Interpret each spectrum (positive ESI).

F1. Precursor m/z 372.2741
strong (>30%): 354.2637 [C20H36NO4+] 308.2582 [C19H34NO2+] 100.0397 [C4H6NO2+]
medium (5-30%): 83.0861 [C6H11+] 97.1016 [C7H13+] 326.2687 [C19H36NO3+] 226.2528 [C15H32N+] 237.2212 [C16H29O+] 111.1171 [C8H15+] 72.0450 [C3H6NO+] 71.0862 [C5H11+]
weak (<5%): 336.2534 [C20H34NO3+] 219.2108 [C16H27+] 81.0705 [C6H9+]
Assignment: C20H38NO5+; most likely C20H37NO5 as [M+H]+. No structure assigned. (p = 0.99). It comes off at 691 s.
Ranked candidates for C20H37NO5 [M+H]+: CCCCCCCCCCCCCCC(NC(=O)CCC(=O)O)C(=O)O (in silico) 0.18; other 0.82

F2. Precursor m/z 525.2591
strong (>30%): 418.2003 [C26H28NO4+] 390.2063 154.0499 [C7H8NO3+] 491.2510 267.1744 [C19H23O+] 81.0705 [C6H9+] 109.1014 [C8H13+] 79.0548 [C6H7+] 144.0293 [C5H6NO4+] 509.2626 95.0860 [C7H11+] 107.0859 [C8H11+] 121.1013 [C9H13+] 436.2078 93.0704 [C7H9+] 509.3376 131.0855 [C10H11+] 295.1687 [C20H23O2+] 105.0704 [C8H9+]
medium (5-30%): 97.1014 100.0398 [C4H6NO2+] 319.1691
Assignment: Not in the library, but it fragments like a known compound (CC(=O)C1C(C)CC2C1C=CC1C3CC=CC(=O)NCCC(O)c4[nH]c(O)c(c4O)C(=O)C=CC3CC12) offset by +15.9949 = +O. That gives C29H36N2O7 ([M+H]+). The scaffold is a hypothesis. It comes off at 685 s.

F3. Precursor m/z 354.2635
strong (>30%): 308.2582 [C19H34NO2+] 100.0397 [C4H6NO2+] 354.2637 [precursor]
medium (5-30%): 83.0861 [C6H11+] 97.1016 [C7H13+] 326.2688 [C19H36NO3+] 226.2529 [C15H32N+] 237.2213 [C16H29O+] 72.0450 [C3H6NO+] 111.1171 [C8H15+] 336.2523 71.0862 [C5H11+] 219.2108 [C16H27+] 81.0704 [C6H9+] 95.0860 [C7H11+]
weak (<5%): 109.1014 [C8H13+]
Assignment: Composition C20H36NO4+; not identified further. (p = 1.00). It comes off at 691 s.

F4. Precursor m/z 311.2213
strong (>30%): 275.2005 [C18H27O2+] 293.2109 [C18H29O3+] 95.0860 [C7H11+] 109.1015 [C8H13+] 81.0705 [C6H9+] 93.0704 [C7H9+] 311.2183 155.1066 [C9H15O2+] 133.1013 [C10H13+] 119.0857 [C9H11+] 107.0859 [C8H11+] 71.0862 [C5H11+] 125.0962 [C8H13O+] 121.1014 [C9H13+] 91.0547 [C7H7+]
medium (5-30%): 151.1118 [C10H15O+] 99.0808 [C6H11O+] 79.0548 [C6H7+] 105.0703 [C8H9+] 83.0861 [C6H11+] 131.0857 [C10H11+] 137.0961 [C9H13O+]
Assignment: Composition C18H31O4+; not identified further. Class: Fatty Acyls. (p = 1.00). It comes off at 688 s.

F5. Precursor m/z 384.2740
strong (>30%): 348.2531 [C21H34NO3+] 95.0860 [C7H11+] 366.2636 [C21H36NO4+] 81.0705 [C6H9+]
medium (5-30%): 100.0397 [C4H6NO2+] 109.1015 [C8H13+] 266.2477 [C17H32NO+] 111.0807 [C7H11O+] 93.0703 [C7H9+] 135.1169 [C10H15+] 107.0859 [C8H11+] 83.0861 [C6H11+] 249.2210 [C17H29O+] 121.1013 [C9H13+] 97.1016 [C7H13+] 320.2582 [C20H34NO2+] 97.0652 [C6H9O+] 231.2106 [C17H27+] 330.2425 [C21H32NO2+] 123.1170 [C9H15+] 149.1325 [C11H17+] 79.0548 [C6H7+]
Assignment: Composition C21H38NO5+; not identified further. (p = 1.00). It comes off at 691 s.

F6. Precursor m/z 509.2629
strong (>30%): 473.2431 [C29H33N2O4+] 491.2521 183.0765 [C8H11N2O3+] 139.0866 [C7H11N2O+]
medium (5-30%): 455.2323 [C29H31N2O3+] 93.0703 [C7H9+] 81.0705 [C6H9+] 95.0859 [C7H11+] 91.0547 [C7H7+] 122.0602 [C7H8NO+] 107.0859 [C8H11+] 105.0702 [C8H9+] 275.1428 [C20H19O+] 79.0548 [C6H7+] 121.1013 [C9H13+] 109.1015 [C8H13+] 119.0857 [C9H11+] 164.0707 [C9H10NO2+] 140.0706 [C7H10NO2+] 131.0855 [C10H11+] 133.1012 [C10H13+] 97.1017 [C7H13+]
Assignment: C29H37N2O6+; most likely C29H36N2O6 as [M+H]+. No structure assigned. Class: Prenol lipids. (p = 0.97). It comes off at 682 s.

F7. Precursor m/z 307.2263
strong (>30%): 291.1957 81.0705 [C6H9+] 277.2161 [C18H29O2+] 95.0860 [C7H11+] 93.0704 [C7H9+] 107.0859 [C8H11+] 71.0862 [C5H11+] 109.1015 [C8H13+] 79.0549 [C6H7+] 119.0494 121.1013 [C9H13+] 135.1169 [C10H15+] 91.0547 [C7H7+] 105.0702 [C8H9+] 169.0860 125.0963 [C8H13O+] 123.0807 [C8H11O+] 99.0809 [C6H11O+] 133.1012 [C10H13+] 273.1848 119.0857 [C9H11+] 97.1016 [C7H13+]
Assignment: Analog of FA 18:4; mass difference +30.0106, +CH2O. Formula C19H30O3, [M+H]+. The formula is firmer than the structure. It comes off at 688 s.

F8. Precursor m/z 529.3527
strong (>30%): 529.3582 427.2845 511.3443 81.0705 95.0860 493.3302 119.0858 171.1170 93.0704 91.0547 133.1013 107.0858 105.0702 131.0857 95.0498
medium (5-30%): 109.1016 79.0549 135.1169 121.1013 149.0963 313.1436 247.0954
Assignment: Not annotated. It comes off at 685 s.

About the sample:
Species: Streptomyces clavuligerus
Acquired on: Q Exactive
Genotype: nocE overexpression
Extract: methanol
Study: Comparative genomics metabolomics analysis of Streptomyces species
